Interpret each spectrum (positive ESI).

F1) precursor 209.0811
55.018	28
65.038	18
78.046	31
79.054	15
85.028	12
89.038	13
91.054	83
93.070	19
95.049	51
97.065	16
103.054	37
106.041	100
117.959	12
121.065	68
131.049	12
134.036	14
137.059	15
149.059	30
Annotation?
Ion formula C11H13O4+; adduct and structure open. tR 6.7 min.
Fragment ions: 55.018 C3H3O+; 65.038 C5H5+; 78.046 C6H6+•; 79.054 C6H7+; 85.028 C4H5O2+; 89.038 C7H5+; 91.054 C7H7+; 93.070 C7H9+; 95.049 C6H7O+; 97.065 C6H9O+; 103.054 C8H7+; 106.041 C7H6O+•; 121.065 C8H9O+; 131.049 C9H7O+; 134.036 C8H6O2+•; 137.059 C8H9O2+; 149.059 C9H9O2+

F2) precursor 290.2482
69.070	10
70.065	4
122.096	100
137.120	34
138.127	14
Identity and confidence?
Best ion formula, uncertain: C19H32NO+. tR 6.7 min.
Fragment ions: 69.070 C5H9+; 70.065 C4H8N+; 122.096 C8H12N+; 138.127 C9H16N+

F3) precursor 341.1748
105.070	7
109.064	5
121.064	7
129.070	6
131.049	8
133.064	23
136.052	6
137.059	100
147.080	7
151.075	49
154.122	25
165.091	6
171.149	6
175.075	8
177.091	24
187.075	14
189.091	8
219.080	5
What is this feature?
Ion formula C21H25O4+; adduct and structure open. tR 6.7 min.
Fragment ions: 105.070 C8H9+; 109.064 C7H9O+; 121.064 C8H9O+; 129.070 C10H9+; 131.049 C9H7O+; 133.064 C9H9O+; 137.059 C8H9O2+; 147.080 C10H11O+; 151.075 C9H11O2+; 165.091 C10H13O2+; 175.075 C11H11O2+; 177.091 C11H13O2+; 187.075 C12H11O2+; 189.091 C12H13O2+

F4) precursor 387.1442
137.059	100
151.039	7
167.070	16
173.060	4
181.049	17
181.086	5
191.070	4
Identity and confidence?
Ion formula C21H23O7+; adduct and structure open. tR 6.8 min.
Fragment ions: 137.059 C8H9O2+; 151.039 C8H7O3+; 167.070 C9H11O3+; 173.060 C11H9O2+; 181.049 C9H9O4+; 191.070 C11H11O3+

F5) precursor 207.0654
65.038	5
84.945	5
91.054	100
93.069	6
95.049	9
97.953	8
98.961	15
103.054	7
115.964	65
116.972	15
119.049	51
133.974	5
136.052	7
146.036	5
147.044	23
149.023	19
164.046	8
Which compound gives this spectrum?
Ion formula C11H11O4+; adduct and structure open. tR 6.7 min.
Chance of each structure: Sinapic acid, COc1cc(C=CC(=O)O)cc(OC)c1O as [M+H-H2O]+: 30%; 3-(4-hydroxy-3,5-dimethoxyphenyl)prop-2-ynal, COc1cc(C#CC=O)cc(OC)c1O as [M+H]+: 6%; none of these: 64%
Fragment ions: 65.038 C5H5+; 91.054 C7H7+; 93.069 C7H9+; 95.049 C6H7O+; 103.054 C8H7+; 119.049 C8H7O+; 147.044 C9H7O2+; 149.023 C8H5O3+

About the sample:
Organism or sample type: Piper nigrum
Study design: Test dataset for a metabolomics workshop on feature-based molecular networking. Extracts of three Piper species were analysed by untargeted LC-MS/MS with blanks and system suitability runs.
Method: Orbitrap ID-X, LC-MS/MS
Dataset: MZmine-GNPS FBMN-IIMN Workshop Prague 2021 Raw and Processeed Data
